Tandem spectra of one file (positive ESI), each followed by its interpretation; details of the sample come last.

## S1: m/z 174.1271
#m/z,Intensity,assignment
50.014,0.20,
51.022,0.41,C4H3+
52.018,0.10,
63.021,0.24,C5H3+
64.027,0.13,
65.038,0.66,C5H5+
66.044,0.10,
67.053,0.09,
77.038,1.00,C6H5+ (C6H11N lost)
78.045,0.10,
79.047,0.07,
89.037,0.51,C7H5+ (C5H11N lost)
90.048,0.34,
91.053,0.35,C7H7+ (C5H9N lost)
102.047,0.21,
103.050,0.07,
115.054,0.41,C9H7+ (C3H9N lost)
116.061,0.18,
117.058,0.15,
127.047,0.08,
130.064,0.08,C9H8N+ (C3H8 lost)
143.068,0.14,
-> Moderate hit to 2,2,4-Trimethyl-1,2-dihydroquinoline, CC1=CC(C)(C)Nc2ccccc21; C12H15N as [M+H]+. The formula is firmer than the structure. (Organoheterocyclic compounds > Quinolines and derivatives). RT 173 s.

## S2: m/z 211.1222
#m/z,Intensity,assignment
51.022,1.00,C4H3+
65.038,0.79,C5H5+
66.045,0.21,
77.038,0.49,C6H5+
78.039,0.13,
80.049,0.11,C5H6N+
88.031,0.10,
91.054,0.82,C7H7+
102.041,0.10,
115.024,0.11,
115.052,0.31,C9H7+ (C5H8N2 lost)
117.057,0.29,
118.063,0.21,C8H8N+ (C6H7N lost)
126.043,0.10,
127.051,0.09,
128.057,0.13,
139.054,0.43,C11H7+ (C3H8N2 lost)
140.061,0.19,
155.060,0.08,C10H7N2+ (C4H8 lost)
166.065,0.20,C12H8N+ (C2H7N lost)
167.071,0.47,
168.074,0.08,
-> Likely formula C14H14N2 ([M+H]+, ion C14H15N2+). RT 114 s.
Structure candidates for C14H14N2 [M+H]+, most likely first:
  N,N-diphenylaziridin-1-amine, c1ccc(N(c2ccccc2)N2CC2)cc1 7%
  2-ethenyl-1,1-diphenylhydrazine, C=CNN(c1ccccc1)c1ccccc1 5%
  something else 88%

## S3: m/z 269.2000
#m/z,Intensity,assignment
51.023,0.21,C4H3+
53.037,0.13,C4H5+
65.037,0.32,C5H5+
66.042,0.17,
77.037,0.17,C6H5+
80.049,0.76,C5H6N+
81.054,0.15,
90.035,0.15,
91.051,0.09,
93.059,0.13,
107.061,1.00,C6H7N2+
108.067,0.14,
115.053,0.12,C9H7+
117.056,0.12,
118.062,0.19,
128.059,0.18,
129.066,0.17,
142.070,0.10,
167.072,0.32,
168.075,0.37,
169.087,0.25,
183.090,0.13,C12H11N2+ (C6H14 lost)
-> Likely formula C18H24N2 ([M+H]+, ion C18H25N2+). RT 115 s.
Structure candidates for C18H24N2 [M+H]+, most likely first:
  6PPD, CC(C)CC(C)Nc1ccc(Nc2ccccc2)cc1 43%
  4-N-hexan-2-yl-1-N-phenylbenzene-1,4-diamine, CCCCC(C)Nc1ccc(Nc2ccccc2)cc1 14%
  1-N-hexyl-4-N-phenylbenzene-1,4-diamine, CCCCCCNc1ccc(Nc2ccccc2)cc1 4%
  something else 39%

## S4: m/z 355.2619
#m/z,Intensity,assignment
55.054,0.39,C4H7+
57.069,0.21,C4H9+
65.038,0.20,C5H5+
67.053,0.43,C5H7+
69.069,0.32,C5H9+
77.036,0.53,
79.053,0.55,C6H7+
81.068,0.22,
91.054,1.00,C7H7+
93.071,0.44,C7H9+
105.068,0.33,C8H9+
107.086,0.18,C8H11+
117.068,0.26,C9H9+
119.085,0.13,C9H11+
129.067,0.27,
133.101,0.17,C10H13+
141.072,0.13,
142.076,0.32,
143.085,0.19,C11H11+
145.099,0.20,C11H13+
168.087,0.13,
185.128,0.14,
-> Composition C24H35O2+; not identified further. This ion alone may not settle the call. RT 137 s.

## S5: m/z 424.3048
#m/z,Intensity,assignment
55.053,1.00,C4H7+
67.053,0.54,C5H7+
77.036,0.23,
79.054,0.23,C6H7+
81.069,0.37,C6H9+
91.053,0.51,C7H7+
93.069,0.51,C7H9+
95.084,0.26,C7H11+
105.069,0.70,C8H9+
119.084,0.34,C9H11+
129.066,0.17,
133.098,0.26,
142.075,0.23,
143.082,0.22,
145.100,0.41,C11H13+
155.084,0.26,C12H11+
156.088,0.24,
157.098,0.19,
159.113,0.31,
169.101,0.22,C13H13+
183.118,0.19,C14H15+
195.110,0.18,
-> Composition C24H42NO5+; not identified further. RT 116 s.

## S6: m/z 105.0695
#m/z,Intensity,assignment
50.014,1.00,
51.022,0.49,C4H3+ (C4H6 lost)
52.025,0.05,
62.014,0.31,
63.023,0.13,C5H3+ (C3H6 lost)
73.003,0.10,
74.014,0.08,
-> Composition C8H9+; not identified further. RT 119 s.

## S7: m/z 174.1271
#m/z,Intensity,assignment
51.023,0.73,C4H3+
52.026,0.21,
62.015,0.08,
63.021,0.19,C5H3+
65.038,0.47,C5H5+
75.022,0.08,
77.037,1.00,C6H5+ (C6H11N lost)
78.039,0.11,
80.052,0.09,
89.038,0.64,C7H5+ (C5H11N lost)
90.047,0.24,
91.052,0.34,
92.058,0.09,
101.038,0.08,C8H5+ (C4H11N lost)
103.053,0.21,C8H7+ (C4H9N lost)
113.032,0.09,
115.053,0.59,C9H7+ (C3H9N lost)
117.059,0.17,
119.069,0.08,
128.046,0.13,
143.072,0.07,
156.073,0.09,
-> Composition C12H16N+; not identified further. RT 152 s.

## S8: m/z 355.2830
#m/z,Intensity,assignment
53.037,0.21,C4H5+
55.053,1.00,C4H7+
56.058,0.05,
57.033,0.37,C3H5O+
57.069,0.74,C4H9+
67.053,0.82,C5H7+
68.052,0.13,
69.068,0.22,C5H9+
71.046,0.17,
71.086,0.11,C5H11+
71.104,0.02,
78.042,0.08,
79.053,0.50,C6H7+
81.068,0.60,C6H9+
83.084,0.07,C6H11+
87.048,0.06,
91.054,0.19,C7H7+
93.068,0.20,C7H9+
95.084,0.08,C7H11+
109.098,0.09,
243.085,0.03,
323.157,0.05,
-> Composition C21H39O4+; not identified further. RT 151 s.

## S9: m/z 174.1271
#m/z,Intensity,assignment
50.014,0.13,
51.022,1.00,C4H3+
57.934,0.05,
63.021,0.29,C5H3+
64.030,0.10,
65.038,0.44,C5H5+
66.040,0.06,
74.014,0.26,
75.020,0.05,
77.037,0.73,C6H5+ (C6H11N lost)
78.040,0.16,
87.022,0.05,
89.036,0.24,
91.053,0.29,C7H7+ (C5H9N lost)
103.050,0.11,
115.054,0.53,C9H7+ (C3H9N lost)
117.059,0.06,
126.045,0.13,
127.053,0.14,
130.065,0.10,C9H8N+ (C3H8 lost)
142.062,0.15,
144.078,0.16,
-> Composition C12H16N+; not identified further. RT 133 s.

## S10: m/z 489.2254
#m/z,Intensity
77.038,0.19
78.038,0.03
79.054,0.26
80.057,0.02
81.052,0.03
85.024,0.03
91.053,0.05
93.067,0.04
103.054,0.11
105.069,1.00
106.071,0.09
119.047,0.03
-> Unassigned. RT 164 s.

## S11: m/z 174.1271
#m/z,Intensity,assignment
50.015,0.14,
51.022,0.85,C4H3+
53.040,0.06,C4H5+
62.014,0.08,
63.021,0.14,C5H3+
65.038,0.54,C5H5+
66.043,0.12,
77.037,1.00,C6H5+ (C6H11N lost)
78.042,0.06,
89.041,0.30,
90.041,0.13,
91.052,0.13,
93.068,0.04,
101.038,0.04,C8H5+ (C4H11N lost)
104.059,0.04,
115.055,0.29,C9H7+ (C3H9N lost)
116.055,0.13,
117.054,0.14,
128.054,0.04,
131.066,0.06,
142.061,0.04,
158.092,0.06,
-> Composition C12H16N+; not identified further. RT 153 s.

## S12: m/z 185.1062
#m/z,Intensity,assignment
51.023,0.46,C4H3+
52.027,0.11,
53.037,0.78,C4H5+
54.038,0.43,
62.013,0.24,
63.021,0.33,
65.025,0.26,
65.038,0.55,C5H5+
66.044,0.29,
77.038,0.45,C6H5+
80.048,1.00,C5H6N+
81.051,0.24,
89.036,0.35,
91.049,0.16,
92.051,0.12,
113.034,0.10,
127.049,0.20,
128.058,0.13,
139.052,0.38,C11H7+ (CH6N2 lost)
140.048,0.26,C10H6N+ (C2H7N lost)
141.053,0.21,
166.064,0.10,
-> Likely formula C12H12N2 ([M+H]+, ion C12H13N2+). RT 114 s.

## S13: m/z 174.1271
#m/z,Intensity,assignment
51.023,0.50,C4H3+
63.023,0.22,C5H3+
64.029,0.24,
65.037,0.49,C5H5+
66.044,0.29,
67.036,0.06,
75.023,0.26,
77.038,0.94,C6H5+ (C6H11N lost)
78.042,0.19,
89.037,1.00,C7H5+ (C5H11N lost)
90.046,0.14,
91.052,0.34,
91.074,0.02,
100.032,0.04,
101.038,0.16,C8H5+ (C4H11N lost)
102.047,0.05,
103.049,0.05,
115.056,0.45,
116.052,0.15,
117.055,0.11,
128.049,0.07,
-> Composition C12H16N+; not identified further. RT 152 s.

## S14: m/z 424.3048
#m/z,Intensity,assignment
55.017,0.39,C3H3O+
55.054,0.63,C4H7+
67.053,1.00,C5H7+
69.068,0.45,
79.054,0.65,C6H7+
81.068,0.57,C6H9+
91.054,0.98,C7H7+
93.071,0.48,C7H9+
95.085,0.37,C7H11+
105.068,0.92,C8H9+
107.085,0.39,C8H11+
119.086,0.46,C9H11+
131.085,0.58,C10H11+
133.099,0.54,
142.078,0.37,
143.082,0.62,
145.098,0.39,
157.097,0.38,
159.115,0.36,C12H15+
169.097,0.49,
181.099,0.34,
209.129,0.30,
-> Composition C24H42NO5+; not identified further. RT 117 s.

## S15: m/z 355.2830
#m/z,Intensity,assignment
53.039,0.04,
55.054,1.00,C4H7+
56.055,0.04,
57.031,0.31,
57.069,0.30,C4H9+
65.039,0.12,C5H5+
67.053,0.58,C5H7+
69.070,0.36,C5H9+
71.049,0.03,
79.053,0.07,C6H7+
81.070,0.10,C6H9+
82.071,0.13,
87.044,0.17,C4H7O2+
91.052,0.11,C7H7+
93.065,0.03,
95.052,0.03,
108.082,0.02,
131.092,0.04,
168.082,0.07,
181.107,0.03,
323.148,0.08,
339.186,0.03,
-> Composition C21H39O4+; not identified further. RT 150 s.

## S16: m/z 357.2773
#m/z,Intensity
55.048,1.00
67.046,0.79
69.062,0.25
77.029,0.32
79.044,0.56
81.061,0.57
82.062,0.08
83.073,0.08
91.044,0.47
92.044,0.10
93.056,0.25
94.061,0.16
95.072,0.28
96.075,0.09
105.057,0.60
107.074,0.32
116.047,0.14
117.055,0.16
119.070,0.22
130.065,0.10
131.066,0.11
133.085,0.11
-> Unassigned. RT 127 s.

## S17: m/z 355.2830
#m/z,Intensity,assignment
53.035,0.07,
55.054,1.00,C4H7+
57.033,0.85,C3H5O+
57.070,0.96,C4H9+
58.072,0.10,
65.038,0.11,C5H5+
67.054,0.47,C5H7+
69.029,0.08,
69.070,0.20,C5H9+
70.061,0.12,
71.085,0.18,C5H11+
77.037,0.08,
79.057,0.15,
81.071,0.24,C6H9+
82.070,0.17,
83.054,0.14,
87.043,0.34,C4H7O2+
91.052,0.14,
93.069,0.10,C7H9+
95.083,0.14,
105.071,0.13,C8H9+
106.084,0.19,
-> Composition C21H39O4+; not identified further. RT 151 s.

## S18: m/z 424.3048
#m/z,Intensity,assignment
55.018,0.24,C3H3O+
55.053,1.00,C4H7+
67.053,0.51,C5H7+
69.069,0.20,C5H9+
79.052,0.35,
81.070,0.27,C6H9+
91.053,0.33,C7H7+
93.068,0.42,
105.067,0.67,
107.084,0.23,C8H11+
117.070,0.25,C9H9+
119.085,0.50,C9H11+
123.079,0.20,C8H11O+
129.071,0.33,C10H9+
131.083,0.24,
143.083,0.37,
145.099,0.21,
155.080,0.21,
170.116,0.26,C9H16NO2+
171.115,0.26,C13H15+
237.160,0.19,
265.195,0.21,
-> Composition C24H42NO5+; not identified further. RT 117 s.

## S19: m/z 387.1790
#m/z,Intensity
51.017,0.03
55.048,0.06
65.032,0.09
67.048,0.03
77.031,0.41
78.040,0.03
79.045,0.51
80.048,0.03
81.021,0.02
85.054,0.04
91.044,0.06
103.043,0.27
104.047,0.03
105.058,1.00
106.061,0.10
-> Unassigned. RT 127 s.

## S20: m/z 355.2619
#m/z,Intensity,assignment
55.054,0.83,C4H7+
67.055,0.51,C5H7+
77.037,0.66,C6H5+
79.052,0.86,C6H7+
81.068,0.75,C6H9+
91.053,1.00,C7H7+
92.057,0.17,
93.069,0.58,C7H9+
95.085,0.26,C7H11+
105.069,0.45,C8H9+
107.083,0.21,
117.069,0.30,C9H9+
119.084,0.30,C9H11+
128.060,0.50,
129.068,0.48,
130.074,0.24,
131.082,0.48,
141.069,0.17,C11H9+
142.076,0.37,
143.082,0.33,
155.082,0.62,
157.097,0.20,
-> Composition C24H35O2+; not identified further. This ion alone may not settle the call. RT 137 s.

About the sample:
Sample origin: Antarctic bacteria
Acquired on: Agilent QTOF
Dataset: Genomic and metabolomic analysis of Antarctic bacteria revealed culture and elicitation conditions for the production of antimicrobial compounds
Tags: Metabolome, Antarctic, Bacteria
MassIVE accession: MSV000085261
